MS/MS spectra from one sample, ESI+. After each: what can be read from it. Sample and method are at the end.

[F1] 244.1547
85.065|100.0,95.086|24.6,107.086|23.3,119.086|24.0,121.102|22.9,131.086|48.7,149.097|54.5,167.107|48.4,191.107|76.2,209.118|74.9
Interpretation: Ion formula C12H22NO4+; adduct and structure open. Retention 13.9 min.
Peaks: m/z 209.118 C12H17O3+ (loss of H2O + NH3); m/z 191.107 C12H15O2+ (loss of 2 H2O + NH3); m/z 167.107 C10H15O2+ (loss of C2H7NO2); m/z 149.097 C10H13O+ (loss of C2H9NO3); m/z 131.086 C10H11+; m/z 121.102 C9H13+; m/z 119.086 C9H11+; m/z 107.086 C8H11+; m/z 95.086 C7H11+; m/z 85.065 C5H9O+

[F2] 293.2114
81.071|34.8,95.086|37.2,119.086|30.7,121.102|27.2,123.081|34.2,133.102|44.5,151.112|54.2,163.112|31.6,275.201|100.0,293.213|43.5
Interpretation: Ion formula C18H29O3+; adduct and structure open. Class: Fatty Acyls. Retention 13.8 min.
Peaks: m/z 293.213 C18H29O3+ (precursor); m/z 275.201 C18H27O2+ (loss of H2O); m/z 163.112 C11H15O+; m/z 151.112 C10H15O+; m/z 133.102 C10H13+; m/z 123.081 C8H11O+; m/z 121.102 C9H13+; m/z 119.086 C9H11+; m/z 95.086 C7H11+; m/z 81.071 C6H9+

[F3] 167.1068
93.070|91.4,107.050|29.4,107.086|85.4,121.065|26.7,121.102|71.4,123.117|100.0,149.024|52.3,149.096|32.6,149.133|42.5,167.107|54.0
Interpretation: Ion formula C10H15O2+; adduct and structure open. May be an in-source fragment. Retention 13.9 min.
Peaks: m/z 167.107 C10H15O2+ (precursor); m/z 149.096 C10H13O+ (loss of H2O); m/z 123.117 C9H15+ (loss of CO2); m/z 121.102 C9H13+ (loss of CH2O2); m/z 121.065 C8H9O+ (loss of C2H6O); m/z 107.086 C8H11+ (loss of C2H4O2); m/z 107.050 C7H7O+ (loss of C3H8O); m/z 93.070 C7H9+ (loss of C3H6O2)

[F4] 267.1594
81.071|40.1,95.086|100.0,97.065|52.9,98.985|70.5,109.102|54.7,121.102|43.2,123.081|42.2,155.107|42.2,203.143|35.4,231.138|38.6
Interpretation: Ion formula C15H23O4+; adduct and structure open. Retention 13.9 min.
Peaks: m/z 231.138 C15H19O2+ (loss of 2 H2O); m/z 203.143 C14H19O+ (loss of CH2O2 + H2O); m/z 155.107 C9H15O2+; m/z 123.081 C8H11O+; m/z 121.102 C9H13+; m/z 109.102 C8H13+; m/z 97.065 C6H9O+; m/z 95.086 C7H11+; m/z 81.071 C6H9+

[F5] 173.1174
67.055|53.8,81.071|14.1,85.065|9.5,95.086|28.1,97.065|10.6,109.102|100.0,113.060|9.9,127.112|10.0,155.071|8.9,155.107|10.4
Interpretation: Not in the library, but it fragments like FA 9:2 offset by +18.0106 = +H2O. 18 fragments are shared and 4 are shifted. Ion formula C9H17O3+. Reads as water added: a hydrated form, or a less dehydrated ion of the same compound. The scaffold is a hypothesis. Retention 14.0 min.
Peaks: m/z 155.107 C9H15O2+ (loss of H2O); m/z 127.112 C8H15O+ (loss of CH2O2); m/z 113.060 C6H9O2+ (loss of C3H8O); m/z 109.102 C8H13+ (loss of CH2O2 + H2O); m/z 97.065 C6H9O+ (loss of C3H8O2); m/z 95.086 C7H11+ (loss of C2H6O3); m/z 85.065 C5H9O+ (loss of C4H8O2); m/z 81.071 C6H9+ (loss of C3H8O3); m/z 67.055 C5H7+

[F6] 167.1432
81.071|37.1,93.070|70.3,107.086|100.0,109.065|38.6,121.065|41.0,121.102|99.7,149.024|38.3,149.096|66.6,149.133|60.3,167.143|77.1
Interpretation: Ion formula C11H19O+; adduct and structure open. Retention 13.8 min.
Peaks: m/z 167.143 C11H19O+ (precursor); m/z 149.133 C11H17+ (loss of H2O); m/z 121.102 C9H13+ (loss of C2H6O); m/z 109.065 C7H9O+ (loss of C4H10); m/z 107.086 C8H11+ (loss of C3H8O); m/z 93.070 C7H9+ (loss of C4H10O); m/z 81.071 C6H9+ (loss of C5H10O)

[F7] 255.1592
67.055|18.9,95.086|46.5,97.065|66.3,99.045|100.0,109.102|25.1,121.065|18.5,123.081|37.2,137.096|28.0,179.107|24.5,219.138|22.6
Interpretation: Ion formula C14H23O4+; adduct and structure open. Retention 13.8 min.
Peaks: m/z 219.138 C14H19O2+ (loss of 2 H2O); m/z 179.107 C11H15O2+ (loss of C3H8O2); m/z 137.096 C9H13O+; m/z 123.081 C8H11O+; m/z 121.065 C8H9O+; m/z 109.102 C8H13+; m/z 99.045 C5H7O2+; m/z 97.065 C6H9O+; m/z 95.086 C7H11+; m/z 67.055 C5H7+

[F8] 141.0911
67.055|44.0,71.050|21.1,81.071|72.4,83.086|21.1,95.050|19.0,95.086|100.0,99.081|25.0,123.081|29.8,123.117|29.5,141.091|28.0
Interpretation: Ion C8H13O2+, likely [M+H]+ of C8H12O2; structure open. Retention 13.8 min.
Peaks: m/z 141.091 C8H13O2+ (precursor); m/z 123.081 C8H11O+ (loss of H2O); m/z 99.081 C6H11O+ (loss of C2H2O); m/z 95.086 C7H11+ (loss of CH2O2); m/z 95.050 C6H7O+ (loss of C2H6O); m/z 83.086 C6H11+ (loss of C2H2O2); m/z 81.071 C6H9+ (loss of C2H4O2); m/z 71.050 C4H7O+ (loss of C4H6O); m/z 67.055 C5H7+ (loss of C3H6O2)

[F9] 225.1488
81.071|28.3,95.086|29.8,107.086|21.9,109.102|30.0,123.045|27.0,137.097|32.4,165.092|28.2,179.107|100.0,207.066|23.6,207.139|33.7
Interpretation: Ion C13H21O3+, likely [M+H]+ of C13H20O3; structure open. Retention 13.9 min.
Peaks: m/z 207.139 C13H19O2+ (loss of H2O); m/z 179.107 C11H15O2+ (loss of C2H6O); m/z 165.092 C10H13O2+ (loss of C3H8O); m/z 137.097 C9H13O+ (loss of C4H8O2); m/z 123.045 C7H7O2+; m/z 109.102 C8H13+; m/z 107.086 C8H11+; m/z 95.086 C7H11+; m/z 81.071 C6H9+

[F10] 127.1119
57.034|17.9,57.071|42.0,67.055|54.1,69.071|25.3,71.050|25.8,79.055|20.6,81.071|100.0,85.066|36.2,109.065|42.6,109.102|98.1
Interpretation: Ion formula C8H15O+; adduct and structure open. May be an in-source fragment. Retention 13.8 min.
Peaks: m/z 109.102 C8H13+ (loss of H2O); m/z 85.066 C5H9O+ (loss of C3H6); m/z 81.071 C6H9+ (loss of C2H6O); m/z 79.055 C6H7+ (loss of C2H8O); m/z 71.050 C4H7O+ (loss of C4H8); m/z 69.071 C5H9+ (loss of C3H6O); m/z 67.055 C5H7+ (loss of C3H8O); m/z 57.071 C4H9+ (loss of C4H6O); m/z 57.034 C3H5O+ (loss of C5H10)

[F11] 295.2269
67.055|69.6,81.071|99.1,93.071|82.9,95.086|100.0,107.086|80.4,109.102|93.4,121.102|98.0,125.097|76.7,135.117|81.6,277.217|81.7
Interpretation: Ion C18H31O3+, likely [M+H]+ of C18H30O3; structure open. Retention 13.8 min.
Peaks: m/z 277.217 C18H29O2+ (loss of H2O); m/z 135.117 C10H15+; m/z 125.097 C8H13O+; m/z 121.102 C9H13+; m/z 109.102 C8H13+; m/z 107.086 C8H11+; m/z 95.086 C7H11+; m/z 93.071 C7H9+; m/z 81.071 C6H9+; m/z 67.055 C5H7+

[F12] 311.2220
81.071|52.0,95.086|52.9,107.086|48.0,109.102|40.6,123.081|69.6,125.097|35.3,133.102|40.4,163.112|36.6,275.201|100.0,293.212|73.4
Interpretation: Ion formula C18H31O4+; adduct and structure open. Class: Fatty Acyls. Retention 13.9 min.
Peaks: m/z 293.212 C18H29O3+ (loss of H2O); m/z 275.201 C18H27O2+ (loss of 2 H2O); m/z 163.112 C11H15O+; m/z 133.102 C10H13+; m/z 125.097 C8H13O+; m/z 123.081 C8H11O+; m/z 109.102 C8H13+; m/z 107.086 C8H11+; m/z 95.086 C7H11+; m/z 81.071 C6H9+

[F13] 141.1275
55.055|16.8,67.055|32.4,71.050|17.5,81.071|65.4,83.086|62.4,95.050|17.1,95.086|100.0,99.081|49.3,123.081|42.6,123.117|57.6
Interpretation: Ion formula C9H17O+; adduct and structure open. Retention 13.8 min.
Peaks: m/z 123.117 C9H15+ (loss of H2O); m/z 99.081 C6H11O+ (loss of C3H6); m/z 95.086 C7H11+ (loss of C2H6O); m/z 83.086 C6H11+ (loss of C3H6O); m/z 81.071 C6H9+ (loss of C3H8O); m/z 71.050 C4H7O+ (loss of C5H10); m/z 67.055 C5H7+ (loss of C4H10O); m/z 55.055 C4H7+ (loss of C5H10O)

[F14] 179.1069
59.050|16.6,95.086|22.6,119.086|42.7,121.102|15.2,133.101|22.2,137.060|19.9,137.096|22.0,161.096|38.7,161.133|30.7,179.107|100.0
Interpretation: Ion formula C11H15O2+; adduct and structure open. May be an in-source fragment. Retention 13.9 min.
Peaks: m/z 179.107 C11H15O2+ (precursor); m/z 161.096 C11H13O+ (loss of H2O); m/z 137.096 C9H13O+ (loss of C2H2O); m/z 137.060 C8H9O2+ (loss of C3H6); m/z 133.101 C10H13+ (loss of CH2O2); m/z 121.102 C9H13+ (loss of C2H2O2); m/z 119.086 C9H11+ (loss of C2H4O2); m/z 95.086 C7H11+ (loss of C4H4O2); m/z 59.050 C3H7O+

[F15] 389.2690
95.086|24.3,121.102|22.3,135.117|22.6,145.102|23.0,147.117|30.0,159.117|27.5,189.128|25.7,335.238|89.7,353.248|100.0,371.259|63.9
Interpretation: Ion formula C24H37O4+; adduct and structure open. Retention 13.9 min.
Peaks: m/z 371.259 C24H35O3+ (loss of H2O); m/z 353.248 C24H33O2+ (loss of 2 H2O); m/z 335.238 C24H31O+ (loss of 3 H2O); m/z 189.128 C13H17O+; m/z 159.117 C12H15+; m/z 147.117 C11H15+; m/z 145.102 C11H13+; m/z 135.117 C10H15+; m/z 121.102 C9H13+; m/z 95.086 C7H11+
Candidates, with the chance of each: CC(CCC(=O)O)C1CCC2C3C(=O)C(O)C4CC(O)CCC4(C)C3CCC12C as [M+H-H2O]+: 30%; 9(11),(5beta)-Cholenic acid-3alpha-ol-12-one, CC(CCC(=O)O)C1CCC2C3CCC4CC(O)CCC4(C)C3=CC(=O)C12C as [M+H]+: 7%; 3beta-Hydroxy-11-oxo-5beta-chol-8-en-24-oic Acid, CC(CCC(=O)O)C1CCC2C3=C(C(=O)CC21C)C1(C)CCC(O)CC1CC3 as [M+H]+: 5%; 3,6-Diketocholanic acid, CC(CCC(=O)O)C1CCC2C3CC(=O)C4CC(=O)CCC4(C)C3CCC12C as [M+H]+: 4%; something else: 54%

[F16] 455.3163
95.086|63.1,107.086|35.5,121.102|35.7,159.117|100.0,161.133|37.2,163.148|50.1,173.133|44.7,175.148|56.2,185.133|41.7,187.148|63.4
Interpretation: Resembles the [M+H-H2O]+ spectrum of Asiatic Acid (CC1CCC2(C(=O)O)CCC3(C)C(=CCC4C5(C)CC(O)C(O)C(C)(CO)C5CCC43C)C2C1C, m/z 471.3469); the precursor differs by -CH4. (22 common, 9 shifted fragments) That gives C29H43O4+. The formula is firmer than the structure. Retention 14.0 min.
Peaks: m/z 187.148 C14H19+; m/z 185.133 C14H17+; m/z 175.148 C13H19+; m/z 173.133 C13H17+; m/z 163.148 C12H19+; m/z 161.133 C12H17+; m/z 159.117 C12H15+; m/z 121.102 C9H13+; m/z 107.086 C8H11+; m/z 95.086 C7H11+

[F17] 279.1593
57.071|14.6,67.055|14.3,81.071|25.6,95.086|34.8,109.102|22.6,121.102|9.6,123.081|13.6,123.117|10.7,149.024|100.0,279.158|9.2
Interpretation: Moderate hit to Dibutyl phthalate, CCCCOC(=O)c1ccccc1C(=O)OCCCC; C16H22O4 as [M+H]+. The formula is firmer than the structure. Retention 13.9 min.
Peaks: m/z 279.158 C16H23O4+ (precursor); m/z 149.024 C8H5O3+; m/z 123.117 C9H15+; m/z 123.081 C8H11O+; m/z 121.102 C9H13+; m/z 109.102 C8H13+; m/z 95.086 C7H11+; m/z 81.071 C6H9+; m/z 67.055 C5H7+

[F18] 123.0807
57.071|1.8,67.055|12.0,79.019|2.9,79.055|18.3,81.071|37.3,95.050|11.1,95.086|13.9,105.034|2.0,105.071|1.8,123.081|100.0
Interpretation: Ion formula C8H11O+; adduct and structure open. Retention 13.8 min.
Peaks: m/z 123.081 C8H11O+ (precursor); m/z 105.071 C8H9+ (loss of H2O); m/z 95.086 C7H11+ (loss of CO); m/z 95.050 C6H7O+ (loss of C2H4); m/z 81.071 C6H9+ (loss of C2H2O); m/z 79.055 C6H7+ (loss of C2H4O); m/z 79.019 C5H3O+ (loss of C3H8); m/z 67.055 C5H7+ (loss of C3H4O); m/z 57.071 C4H9+ (loss of C4H2O)

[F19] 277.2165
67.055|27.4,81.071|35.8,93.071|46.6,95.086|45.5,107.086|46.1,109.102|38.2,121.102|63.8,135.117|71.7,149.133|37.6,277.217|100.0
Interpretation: Ion formula C18H29O2+; adduct and structure open. Retention 13.9 min.
Peaks: m/z 277.217 C18H29O2+ (precursor); m/z 149.133 C11H17+; m/z 135.117 C10H15+; m/z 121.102 C9H13+; m/z 109.102 C8H13+; m/z 107.086 C8H11+; m/z 95.086 C7H11+; m/z 93.071 C7H9+; m/z 81.071 C6H9+; m/z 67.055 C5H7+

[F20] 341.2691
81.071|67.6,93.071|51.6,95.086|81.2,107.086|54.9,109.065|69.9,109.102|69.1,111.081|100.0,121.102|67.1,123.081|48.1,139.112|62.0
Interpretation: Ion formula C20H37O4+; adduct and structure open. Retention 13.9 min.
Peaks: m/z 139.112 C9H15O+; m/z 123.081 C8H11O+; m/z 121.102 C9H13+; m/z 111.081 C7H11O+; m/z 109.102 C8H13+; m/z 109.065 C7H9O+; m/z 107.086 C8H11+; m/z 95.086 C7H11+; m/z 93.071 C7H9+; m/z 81.071 C6H9+

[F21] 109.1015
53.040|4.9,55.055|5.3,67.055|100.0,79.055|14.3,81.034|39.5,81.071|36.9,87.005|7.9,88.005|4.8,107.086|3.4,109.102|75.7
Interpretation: Ion formula C8H13+; adduct and structure open. Retention 13.8 min.
Peaks: m/z 109.102 C8H13+ (precursor); m/z 81.071 C6H9+ (loss of C2H4); m/z 79.055 C6H7+ (loss of C2H6); m/z 67.055 C5H7+ (loss of C3H6); m/z 55.055 C4H7+ (loss of C4H6); m/z 53.040 C4H5+ (loss of C4H8)

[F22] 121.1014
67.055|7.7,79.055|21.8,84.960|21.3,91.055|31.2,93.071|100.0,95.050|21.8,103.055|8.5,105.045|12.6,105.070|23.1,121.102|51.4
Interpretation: Ion formula C9H13+; adduct and structure open. Retention 13.9 min.
Peaks: m/z 121.102 C9H13+ (precursor); m/z 105.070 C8H9+ (loss of CH4); m/z 93.071 C7H9+ (loss of C2H4); m/z 91.055 C7H7+ (loss of C2H6); m/z 79.055 C6H7+ (loss of C3H6); m/z 67.055 C5H7+ (loss of C4H6)
Candidates for C9H14O [M+H-H2O]+, with the chance of each: 2-methylocta-3,5,7-trien-2-ol, C=CC=CC=CC(C)(C)O: 6%; nona-3,5,7-trien-2-ol, CC=CC=CC=CC(C)O: 6%; 2,6-dimethylhept-5-en-3-yn-2-ol, CC(C)=CC#CC(C)(C)O: 4%; something else: 84%

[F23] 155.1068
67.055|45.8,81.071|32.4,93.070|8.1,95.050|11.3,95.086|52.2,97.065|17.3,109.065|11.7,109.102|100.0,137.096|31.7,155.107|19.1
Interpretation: Ion formula C9H15O2+; adduct and structure open. Retention 14.0 min.
Peaks: m/z 155.107 C9H15O2+ (precursor); m/z 137.096 C9H13O+ (loss of H2O); m/z 109.102 C8H13+ (loss of CH2O2); m/z 109.065 C7H9O+ (loss of C2H6O); m/z 97.065 C6H9O+ (loss of C3H6O); m/z 95.086 C7H11+ (loss of C2H4O2); m/z 95.050 C6H7O+ (loss of C3H8O); m/z 93.070 C7H9+ (loss of C2H6O2); m/z 81.071 C6H9+ (loss of C3H6O2); m/z 67.055 C5H7+ (loss of C4H8O2)

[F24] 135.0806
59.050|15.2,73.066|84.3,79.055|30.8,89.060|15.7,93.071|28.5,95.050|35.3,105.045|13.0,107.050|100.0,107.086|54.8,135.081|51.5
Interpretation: Ion formula C9H11O+; adduct and structure open. Retention 14.0 min.
Peaks: m/z 135.081 C9H11O+ (precursor); m/z 107.086 C8H11+ (loss of CO); m/z 107.050 C7H7O+ (loss of C2H4); m/z 95.050 C6H7O+ (loss of C3H4); m/z 93.071 C7H9+ (loss of C2H2O); m/z 79.055 C6H7+ (loss of C3H4O); m/z 59.050 C3H7O+ (loss of C6H4)

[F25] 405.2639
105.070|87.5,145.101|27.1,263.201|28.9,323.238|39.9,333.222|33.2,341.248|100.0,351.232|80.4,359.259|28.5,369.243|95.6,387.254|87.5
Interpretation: Ion C24H37O5+, likely [M+H]+ of C24H36O5; structure open. Retention 13.8 min.
Peaks: m/z 387.254 C24H35O4+ (loss of H2O); m/z 369.243 C24H33O3+ (loss of 2 H2O); m/z 359.259 C23H35O3+ (loss of CH2O2); m/z 351.232 C24H31O2+ (loss of 3 H2O); m/z 341.248 C23H33O2+ (loss of CH2O2 + H2O); m/z 333.222 C24H29O+ (loss of H8O4); m/z 323.238 C23H31O+ (loss of CH6O4); m/z 263.201 C17H27O2+; m/z 145.101 C11H13+; m/z 105.070 C8H9+
Candidates for C24H36O5 [M+H]+, with the chance of each: 6,7-diketolithocholic acid, CC(CCC(=O)O)C1CCC2C3C(=O)C(=O)C4CC(O)CCC4(C)C3CCC12C: 5%; CC(CCC(=O)O)C1CCC2C3CCC4CC(O)C(=O)C(=O)C4(C)C3CCC12C: 4%; 2beta,3beta-Dihydroxy-6-oxo-5alpha-chol-7-en-24-oic acid, CC(CCC(=O)O)C1CCC2C3=CC(=O)C4CC(O)C(O)CC4(C)C3CCC21C: 4%; something else: 87%

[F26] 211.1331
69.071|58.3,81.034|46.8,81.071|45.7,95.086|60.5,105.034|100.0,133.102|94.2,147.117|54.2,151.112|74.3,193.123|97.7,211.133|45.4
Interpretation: Ion formula C12H19O3+; adduct and structure open. Retention 13.8 min.
Peaks: m/z 211.133 C12H19O3+ (precursor); m/z 193.123 C12H17O2+ (loss of H2O); m/z 151.112 C10H15O+ (loss of C2H4O2); m/z 147.117 C11H15+ (loss of CH2O2 + H2O); m/z 133.102 C10H13+ (loss of C2H6O3); m/z 105.034 C7H5O+; m/z 95.086 C7H11+; m/z 81.071 C6H9+; m/z 81.034 C5H5O+; m/z 69.071 C5H9+

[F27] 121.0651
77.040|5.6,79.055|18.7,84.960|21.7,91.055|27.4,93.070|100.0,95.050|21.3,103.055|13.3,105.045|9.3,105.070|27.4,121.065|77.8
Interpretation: Ion formula C8H9O+; adduct and structure open. Retention 13.9 min.
Peaks: m/z 121.065 C8H9O+ (precursor); m/z 103.055 C8H7+ (loss of H2O); m/z 95.050 C6H7O+ (loss of C2H2); m/z 93.070 C7H9+ (loss of CO); m/z 91.055 C7H7+ (loss of CH2O); m/z 79.055 C6H7+ (loss of C2H2O); m/z 77.040 C6H5+ (loss of C2H4O)

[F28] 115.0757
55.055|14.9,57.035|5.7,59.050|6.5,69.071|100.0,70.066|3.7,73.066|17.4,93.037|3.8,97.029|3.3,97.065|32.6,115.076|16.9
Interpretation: Ion formula C6H11O2+; adduct and structure open. Retention 13.9 min.
Peaks: m/z 115.076 C6H11O2+ (precursor); m/z 97.065 C6H9O+ (loss of H2O); m/z 73.066 C4H9O+ (loss of C2H2O); m/z 69.071 C5H9+ (loss of CH2O2); m/z 59.050 C3H7O+ (loss of C3H4O); m/z 57.035 C3H5O+ (loss of C3H6O); m/z 55.055 C4H7+ (loss of C2H4O2)

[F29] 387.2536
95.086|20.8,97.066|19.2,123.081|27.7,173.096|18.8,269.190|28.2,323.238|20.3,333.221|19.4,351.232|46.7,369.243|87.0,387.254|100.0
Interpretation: Ion C24H35O4+, likely [M+H]+ of C24H34O4; structure open. Retention 14.0 min.
Peaks: m/z 387.254 C24H35O4+ (precursor); m/z 369.243 C24H33O3+ (loss of H2O); m/z 351.232 C24H31O2+ (loss of 2 H2O); m/z 333.221 C24H29O+ (loss of 3 H2O); m/z 323.238 C23H31O+ (loss of CH2O2 + H2O); m/z 269.190 C19H25O+; m/z 173.096 C12H13O+; m/z 123.081 C8H11O+; m/z 97.066 C6H9O+; m/z 95.086 C7H11+
Candidates for C24H34O4 [M+H]+, with the chance of each: CC(C=CC(=O)O)C1CCC2C3CC(O)C4=CC(=O)CCC4(C)C3CCC12C (in silico): 10%; CC(C=CC(=O)O)C1CCC2C3C(=O)C=C4CC(O)CCC4(C)C3CCC12C (in silico): 6%; something else: 84%

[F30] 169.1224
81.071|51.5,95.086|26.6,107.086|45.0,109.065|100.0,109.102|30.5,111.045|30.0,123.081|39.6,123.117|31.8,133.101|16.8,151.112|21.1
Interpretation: Ion formula C10H17O2+; adduct and structure open. Retention 13.8 min.
Peaks: m/z 151.112 C10H15O+ (loss of H2O); m/z 133.101 C10H13+ (loss of 2 H2O); m/z 123.117 C9H15+ (loss of CH2O2); m/z 123.081 C8H11O+ (loss of C2H6O); m/z 111.045 C6H7O2+ (loss of C4H10); m/z 109.102 C8H13+ (loss of C2H4O2); m/z 109.065 C7H9O+ (loss of C3H8O); m/z 107.086 C8H11+ (loss of C2H6O2); m/z 95.086 C7H11+ (loss of C3H6O2); m/z 81.071 C6H9+ (loss of C4H8O2)

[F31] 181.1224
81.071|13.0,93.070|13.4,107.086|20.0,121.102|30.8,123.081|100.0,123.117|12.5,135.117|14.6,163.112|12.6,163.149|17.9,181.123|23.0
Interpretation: Ion formula C11H17O2+; adduct and structure open. Retention 13.8 min.
Peaks: m/z 181.123 C11H17O2+ (precursor); m/z 163.112 C11H15O+ (loss of H2O); m/z 135.117 C10H15+ (loss of CH2O2); m/z 123.117 C9H15+ (loss of C2H2O2); m/z 123.081 C8H11O+ (loss of C3H6O); m/z 121.102 C9H13+ (loss of C2H4O2); m/z 107.086 C8H11+ (loss of C3H6O2); m/z 93.070 C7H9+ (loss of C4H8O2); m/z 81.071 C6H9+

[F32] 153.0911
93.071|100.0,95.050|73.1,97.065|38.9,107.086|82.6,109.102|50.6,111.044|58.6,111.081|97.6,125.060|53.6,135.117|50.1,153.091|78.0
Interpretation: Ion formula C9H13O2+; adduct and structure open. May be an in-source fragment. Retention 13.8 min.
Peaks: m/z 153.091 C9H13O2+ (precursor); m/z 125.060 C7H9O2+ (loss of C2H4); m/z 111.081 C7H11O+ (loss of C2H2O); m/z 111.044 C6H7O2+ (loss of C3H6); m/z 109.102 C8H13+ (loss of CO2); m/z 107.086 C8H11+ (loss of CH2O2); m/z 97.065 C6H9O+ (loss of C3H4O); m/z 95.050 C6H7O+ (loss of C3H6O); m/z 93.071 C7H9+ (loss of C2H4O2)

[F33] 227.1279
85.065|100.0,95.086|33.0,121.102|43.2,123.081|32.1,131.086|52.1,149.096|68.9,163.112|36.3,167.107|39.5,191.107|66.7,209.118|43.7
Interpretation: Ion formula C12H19O4+; adduct and structure open. Class: Fatty Acyls. Retention 13.9 min.
Peaks: m/z 209.118 C12H17O3+ (loss of H2O); m/z 191.107 C12H15O2+ (loss of 2 H2O); m/z 167.107 C10H15O2+ (loss of C2H4O2); m/z 163.112 C11H15O+ (loss of CH2O2 + H2O); m/z 149.096 C10H13O+ (loss of C2H6O3); m/z 131.086 C10H11+ (loss of C2H8O4); m/z 123.081 C8H11O+; m/z 121.102 C9H13+; m/z 95.086 C7H11+; m/z 85.065 C5H9O+

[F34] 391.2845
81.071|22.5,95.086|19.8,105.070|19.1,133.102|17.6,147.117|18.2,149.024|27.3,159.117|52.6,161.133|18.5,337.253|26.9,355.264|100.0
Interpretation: Ion C24H39O4+, likely [M+H]+ of C24H38O4; structure open. Retention 13.8 min.
Peaks: m/z 355.264 C24H35O2+ (loss of 2 H2O); m/z 337.253 C24H33O+ (loss of 3 H2O); m/z 161.133 C12H17+; m/z 159.117 C12H15+; m/z 149.024 C8H5O3+; m/z 147.117 C11H15+; m/z 133.102 C10H13+; m/z 105.070 C8H9+; m/z 95.086 C7H11+; m/z 81.071 C6H9+
Candidates for C24H38O4 [M+H]+, with the chance of each: CC(CCC(=O)O)C1CCC2C3CC(=O)C4CC(O)CCC4(C)C3CCC12C: 9%; 3beta,7beta-Dihydroxychol-5-en-24-oic Acid, CC(CCC(=O)O)C1CCC2C3C(O)C=C4CC(O)CCC4(C)C3CCC12C: 5%; something else: 86%

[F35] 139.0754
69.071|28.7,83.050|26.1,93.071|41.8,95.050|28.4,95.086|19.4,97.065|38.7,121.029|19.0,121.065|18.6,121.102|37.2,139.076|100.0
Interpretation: Ion C8H11O2+, likely [M+H]+ of C8H10O2; structure open. Retention 13.8 min.
Peaks: m/z 139.076 C8H11O2+ (precursor); m/z 121.065 C8H9O+ (loss of H2O); m/z 97.065 C6H9O+ (loss of C2H2O); m/z 95.086 C7H11+ (loss of CO2); m/z 95.050 C6H7O+ (loss of C2H4O); m/z 93.071 C7H9+ (loss of CH2O2); m/z 83.050 C5H7O+ (loss of C3H4O); m/z 69.071 C5H9+ (loss of C3H2O2)

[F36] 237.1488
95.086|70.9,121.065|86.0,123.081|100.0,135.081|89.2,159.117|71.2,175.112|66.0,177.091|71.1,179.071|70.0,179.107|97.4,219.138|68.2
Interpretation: Ion formula C14H21O3+; adduct and structure open. Retention 13.8 min.
Peaks: m/z 219.138 C14H19O2+ (loss of H2O); m/z 179.107 C11H15O2+ (loss of C3H6O); m/z 179.071 C10H11O3+ (loss of C4H10); m/z 177.091 C11H13O2+ (loss of C3H8O); m/z 175.112 C12H15O+ (loss of C2H6O2); m/z 159.117 C12H15+ (loss of C2H6O3); m/z 135.081 C9H11O+; m/z 123.081 C8H11O+; m/z 121.065 C8H9O+; m/z 95.086 C7H11+

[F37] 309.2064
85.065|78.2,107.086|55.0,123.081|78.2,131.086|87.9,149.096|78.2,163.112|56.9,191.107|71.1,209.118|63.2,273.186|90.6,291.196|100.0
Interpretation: Ion formula C18H29O4+; adduct and structure open. Retention 14.0 min.
Peaks: m/z 291.196 C18H27O3+ (loss of H2O); m/z 273.186 C18H25O2+ (loss of 2 H2O); m/z 209.118 C12H17O3+; m/z 191.107 C12H15O2+; m/z 163.112 C11H15O+; m/z 149.096 C10H13O+; m/z 131.086 C10H11+; m/z 123.081 C8H11O+; m/z 107.086 C8H11+; m/z 85.065 C5H9O+

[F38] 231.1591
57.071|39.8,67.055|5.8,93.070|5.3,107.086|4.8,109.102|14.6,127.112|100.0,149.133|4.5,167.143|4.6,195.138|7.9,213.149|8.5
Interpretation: Ion C12H23O4+, likely [M+H]+ of C12H22O4; structure open. Retention 13.8 min.
Peaks: m/z 213.149 C12H21O3+ (loss of H2O); m/z 195.138 C12H19O2+ (loss of 2 H2O); m/z 167.143 C11H19O+ (loss of CH2O2 + H2O); m/z 149.133 C11H17+ (loss of CH6O4); m/z 127.112 C8H15O+; m/z 109.102 C8H13+; m/z 107.086 C8H11+; m/z 93.070 C7H9+; m/z 67.055 C5H7+; m/z 57.071 C4H9+
Candidates for C12H22O4 [M+H]+, with the chance of each: CCCCCCCC(=O)CC(O)CC(=O)O (in silico): 19%; something else: 81%

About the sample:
Organism or sample type: Mus musculus
Mass spectrometer: Q-Exactive
Study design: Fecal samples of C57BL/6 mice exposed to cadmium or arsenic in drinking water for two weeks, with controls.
Sample: medium: drinking water; time: 2 weeks exposure; strain: C57BL/6; method: nanoLC Q-Exactive positive DDA; material: feces
Data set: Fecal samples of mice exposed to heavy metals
